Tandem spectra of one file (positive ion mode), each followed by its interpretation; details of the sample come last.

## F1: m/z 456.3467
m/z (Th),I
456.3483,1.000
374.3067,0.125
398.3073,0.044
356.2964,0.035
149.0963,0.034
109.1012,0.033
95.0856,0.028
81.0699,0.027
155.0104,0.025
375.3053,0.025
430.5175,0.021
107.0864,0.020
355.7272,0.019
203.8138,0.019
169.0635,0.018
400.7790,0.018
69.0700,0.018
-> The ion is C29H46NO3+. RT 369 s.
Peaks:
69.0700 = C5H9+
81.0699 = C6H9+
95.0856 = C7H11+
107.0864 = C8H11+
109.1012 = C8H13+
149.0963 = C10H13O+
356.2964 = C24H38NO+
374.3067 = C24H40NO2+ (loss of C5H6O)
375.3053 = C28H39+ (loss of CH7NO3)
398.3073 = C26H40NO2+ (loss of C3H6O)
456.3483 = C29H46NO3+ (precursor)

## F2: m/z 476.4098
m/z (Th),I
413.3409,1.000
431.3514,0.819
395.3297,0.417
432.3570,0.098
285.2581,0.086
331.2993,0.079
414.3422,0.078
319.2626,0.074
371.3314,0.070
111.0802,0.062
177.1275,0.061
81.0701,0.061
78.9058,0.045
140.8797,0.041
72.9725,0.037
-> The ion is C30H54NO3+. RT 521 s.
Peaks:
81.0701 = C6H9+
111.0802 = C7H11O+
177.1275 = C12H17O+
285.2581 = C21H33+
319.2626 = C21H35O2+
331.2993 = C23H39O+
371.3314 = C26H43O+
395.3297 = C28H43O+ (loss of C2H11NO2)
413.3409 = C28H45O2+ (loss of C2H9NO)
431.3514 = C28H47O3+ (loss of C2H7N)

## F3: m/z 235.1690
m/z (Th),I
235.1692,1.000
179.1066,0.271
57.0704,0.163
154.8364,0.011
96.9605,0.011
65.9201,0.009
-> Ion C15H23O2+, likely [M+H]+ of C15H22O2; structure open. RT 372 s.
Peaks:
57.0704 = C4H9+
179.1066 = C11H15O2+ (loss of C4H8)
235.1692 = C15H23O2+ (precursor)
Candidates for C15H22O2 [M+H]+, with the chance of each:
0.38 3,5-Ditert-butyl-4-hydroxybenzaldehyde, CC(C)(C)c1cc(C=O)cc(C(C)(C)C)c1O
0.07 butan-2-yl 4-tert-butylbenzoate, CCC(C)OC(=O)c1ccc(C(C)(C)C)cc1
0.06 3,5-Di-tert-butylsalicylaldehyde, CC(C)(C)c1cc(C=O)c(O)c(C(C)(C)C)c1
0.04 2-methylpropyl 4-butylbenzoate, CCCCc1ccc(C(=O)OCC(C)C)cc1
0.45 other

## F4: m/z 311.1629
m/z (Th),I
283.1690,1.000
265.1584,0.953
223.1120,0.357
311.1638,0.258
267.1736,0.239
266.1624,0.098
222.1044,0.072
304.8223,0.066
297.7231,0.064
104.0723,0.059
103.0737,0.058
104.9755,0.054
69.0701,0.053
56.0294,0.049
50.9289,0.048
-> The ion is C20H23O3+. RT 374 s.
Peaks:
69.0701 = C5H9+
223.1120 = C16H15O+ (loss of C4H8O2)
265.1584 = C19H21O+ (loss of CH2O2)
267.1736 = C19H23O+ (loss of CO2)
283.1690 = C19H23O2+ (loss of CO)
311.1638 = C20H23O3+ (precursor)

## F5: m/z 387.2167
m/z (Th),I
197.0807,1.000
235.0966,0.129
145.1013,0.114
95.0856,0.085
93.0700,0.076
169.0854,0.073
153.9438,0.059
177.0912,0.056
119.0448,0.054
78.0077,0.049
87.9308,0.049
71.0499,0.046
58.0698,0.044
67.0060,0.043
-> The ion is C23H31O5+. RT 389 s.
Peaks:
71.0499 = C4H7O+
93.0700 = C7H9+
95.0856 = C7H11+
145.1013 = C11H13+
169.0854 = C9H13O3+
177.0912 = C11H13O2+
197.0807 = C10H13O4+
235.0966 = C13H15O4+

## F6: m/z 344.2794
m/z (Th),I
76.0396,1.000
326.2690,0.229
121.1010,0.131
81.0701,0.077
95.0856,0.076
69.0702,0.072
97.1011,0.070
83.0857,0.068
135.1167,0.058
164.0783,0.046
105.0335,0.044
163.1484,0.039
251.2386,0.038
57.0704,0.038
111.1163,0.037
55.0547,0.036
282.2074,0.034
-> The ion is C19H38NO4+. RT 400 s.
Peaks:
69.0702 = C5H9+
76.0396 = C2H6NO2+
81.0701 = C6H9+
83.0857 = C6H11+
95.0856 = C7H11+
97.1011 = C7H13+
105.0335 = C7H5O+
121.1010 = C9H13+
135.1167 = C10H15+
326.2690 = C19H36NO3+ (loss of H2O)

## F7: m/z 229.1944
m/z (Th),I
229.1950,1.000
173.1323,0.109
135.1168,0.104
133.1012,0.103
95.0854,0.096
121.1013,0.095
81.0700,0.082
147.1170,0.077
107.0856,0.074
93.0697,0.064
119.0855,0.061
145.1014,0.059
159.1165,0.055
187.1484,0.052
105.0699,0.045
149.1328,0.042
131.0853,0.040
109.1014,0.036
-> The ion is C17H25+. RT 342 s.
Peaks:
81.0700 = C6H9+
93.0697 = C7H9+
95.0854 = C7H11+
105.0699 = C8H9+
107.0856 = C8H11+
109.1014 = C8H13+
119.0855 = C9H11+
121.1013 = C9H13+
131.0853 = C10H11+ (loss of C7H14)
133.1012 = C10H13+ (loss of C7H12)
135.1168 = C10H15+ (loss of C7H10)
145.1014 = C11H13+ (loss of C6H12)
147.1170 = C11H15+ (loss of C6H10)
149.1328 = C11H17+ (loss of C6H8)
159.1165 = C12H15+ (loss of C5H10)
173.1323 = C13H17+ (loss of C4H8)
187.1484 = C14H19+ (loss of C3H6)
229.1950 = C17H25+ (precursor)

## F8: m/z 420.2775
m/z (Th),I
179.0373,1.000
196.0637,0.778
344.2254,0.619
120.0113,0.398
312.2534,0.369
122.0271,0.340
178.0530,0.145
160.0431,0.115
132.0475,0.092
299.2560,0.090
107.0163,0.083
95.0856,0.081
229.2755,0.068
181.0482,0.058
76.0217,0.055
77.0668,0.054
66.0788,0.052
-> Ion C21H42NO5S+, likely [M+H]+ of C21H41NO5S; structure open. RT 382 s.
Peaks:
76.0217 = C2H6NS+
95.0856 = C7H11+
107.0163 = C3H7O2S+
120.0113 = C3H6NO2S+
122.0271 = C3H8NO2S+
132.0475 = C5H10NOS+
160.0431 = C6H10NO2S+
178.0530 = C6H12NO3S+
179.0373 = C6H11O4S+
196.0637 = C6H14NO4S+
312.2534 = C18H34NO3+
344.2254 = C18H34NO3S+ (loss of C3H8O2)
Candidates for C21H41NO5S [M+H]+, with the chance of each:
0.23 CCCCCCCCCCCCCCC(=O)NC(CSCC(O)CO)C(=O)O (in silico)
0.77 other

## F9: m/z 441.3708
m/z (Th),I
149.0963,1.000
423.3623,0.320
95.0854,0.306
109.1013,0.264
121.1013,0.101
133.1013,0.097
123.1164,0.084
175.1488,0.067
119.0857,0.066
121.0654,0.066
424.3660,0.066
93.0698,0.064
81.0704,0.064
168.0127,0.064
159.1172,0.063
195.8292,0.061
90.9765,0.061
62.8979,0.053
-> The ion is C30H49O2+. RT 443 s.
Peaks:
81.0704 = C6H9+
93.0698 = C7H9+
95.0854 = C7H11+
109.1013 = C8H13+
119.0857 = C9H11+
121.0654 = C8H9O+
121.1013 = C9H13+
123.1164 = C9H15+
133.1013 = C10H13+
149.0963 = C10H13O+
159.1172 = C12H15+
175.1488 = C13H19+
423.3623 = C30H47O+ (loss of H2O)

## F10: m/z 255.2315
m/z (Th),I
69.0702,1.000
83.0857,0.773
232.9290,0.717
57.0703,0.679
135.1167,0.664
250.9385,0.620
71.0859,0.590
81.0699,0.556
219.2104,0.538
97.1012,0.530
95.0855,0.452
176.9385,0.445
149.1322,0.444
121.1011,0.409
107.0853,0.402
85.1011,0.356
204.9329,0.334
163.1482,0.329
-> The ion is C16H31O2+. RT 368 s.
Peaks:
57.0703 = C4H9+
69.0702 = C5H9+
71.0859 = C5H11+
81.0699 = C6H9+
83.0857 = C6H11+
85.1011 = C6H13+
95.0855 = C7H11+
97.1012 = C7H13+
107.0853 = C8H11+
121.1011 = C9H13+
135.1167 = C10H15+
219.2104 = C16H27+ (loss of 2 H2O)

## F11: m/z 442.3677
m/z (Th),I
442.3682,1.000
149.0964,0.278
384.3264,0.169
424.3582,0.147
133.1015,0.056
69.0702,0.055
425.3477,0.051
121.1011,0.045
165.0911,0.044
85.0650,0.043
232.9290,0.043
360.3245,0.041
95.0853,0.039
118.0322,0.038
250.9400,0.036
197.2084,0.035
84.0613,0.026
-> Best ion formula, uncertain: C29H48NO2+. RT 390 s.
Peaks:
69.0702 = C5H9+
85.0650 = C5H9O+
95.0853 = C7H11+
121.1011 = C9H13+
133.1015 = C10H13+
149.0964 = C10H13O+
165.0911 = C10H13O2+
360.3245 = C24H42NO+ (loss of C5H6O)
384.3264 = C26H42NO+ (loss of C3H6O)
424.3582 = C29H46NO+ (loss of H2O)
442.3682 = C29H48NO2+ (precursor)
Candidates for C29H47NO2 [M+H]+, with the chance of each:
0.12 CC1CCC2(C)CCC3(C)C(=CC(=O)C4C5(C)CCC(O)C(C)(N)C5CCC43C)C2C1C
0.88 other

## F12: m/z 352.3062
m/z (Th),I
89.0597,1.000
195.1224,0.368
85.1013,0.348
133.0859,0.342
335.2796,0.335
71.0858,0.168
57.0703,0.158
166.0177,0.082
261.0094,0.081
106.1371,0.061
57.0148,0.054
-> Ion C18H42NO5+, likely [M+NH4]+ of C18H38O5; structure open. RT 373 s.
Peaks:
57.0703 = C4H9+
71.0858 = C5H11+
85.1013 = C6H13+
195.1224 = C8H19O5+
335.2796 = C18H39O5+ (loss of NH3)
Candidates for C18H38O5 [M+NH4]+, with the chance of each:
0.37 2-[2-[2-(2-decoxyethoxy)ethoxy]ethoxy]ethanol, CCCCCCCCCCOCCOCCOCCOCCO
0.05 2-[2-[2-[2-(8-methylnonoxy)ethoxy]ethoxy]ethoxy]ethanol, CC(C)CCCCCCCOCCOCCOCCOCCO
0.58 other

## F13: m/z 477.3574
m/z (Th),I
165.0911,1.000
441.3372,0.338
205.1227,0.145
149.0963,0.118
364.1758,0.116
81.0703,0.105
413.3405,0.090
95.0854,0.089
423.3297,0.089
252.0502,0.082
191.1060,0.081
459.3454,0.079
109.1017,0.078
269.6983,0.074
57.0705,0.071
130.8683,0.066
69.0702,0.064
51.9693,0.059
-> The ion is C29H49O5+. RT 464 s.
Peaks:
57.0705 = C4H9+
69.0702 = C5H9+
81.0703 = C6H9+
95.0854 = C7H11+
109.1017 = C8H13+
149.0963 = C10H13O+
165.0911 = C10H13O2+
191.1060 = C12H15O2+
205.1227 = C13H17O2+
413.3405 = C28H45O2+ (loss of CH2O2 + H2O)
441.3372 = C29H45O3+ (loss of 2 H2O)
459.3454 = C29H47O4+ (loss of H2O)

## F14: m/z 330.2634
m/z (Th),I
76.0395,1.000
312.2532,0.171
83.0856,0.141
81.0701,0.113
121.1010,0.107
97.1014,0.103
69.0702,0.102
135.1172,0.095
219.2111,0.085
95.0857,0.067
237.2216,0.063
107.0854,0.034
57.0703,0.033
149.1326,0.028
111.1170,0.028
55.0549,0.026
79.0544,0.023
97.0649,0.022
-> [M+H]+ of 3-hydroxyhexadecanoyl glycine (C18H35NO4); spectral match. CCCCCCCCCCCCCC(O)CC(=O)NCC(=O)O Chain, branch and double-bond positions are not determined. RT 385 s.
Peaks:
55.0549 = C4H7+
57.0703 = C4H9+
69.0702 = C5H9+
76.0395 = C2H6NO2+
79.0544 = C6H7+
81.0701 = C6H9+
83.0856 = C6H11+
95.0857 = C7H11+
97.0649 = C6H9O+
97.1014 = C7H13+
107.0854 = C8H11+
111.1170 = C8H15+
121.1010 = C9H13+
135.1172 = C10H15+
149.1326 = C11H17+
219.2111 = C16H27+
237.2216 = C16H29O+ (loss of C2H7NO3)
312.2532 = C18H34NO3+ (loss of H2O)

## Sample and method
Species: Rattus norvegicus
MS platform: maXis
Method: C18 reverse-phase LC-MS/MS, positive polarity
Material: feces
Data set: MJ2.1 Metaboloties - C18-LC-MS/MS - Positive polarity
Keywords: MJ2.1 metabolites
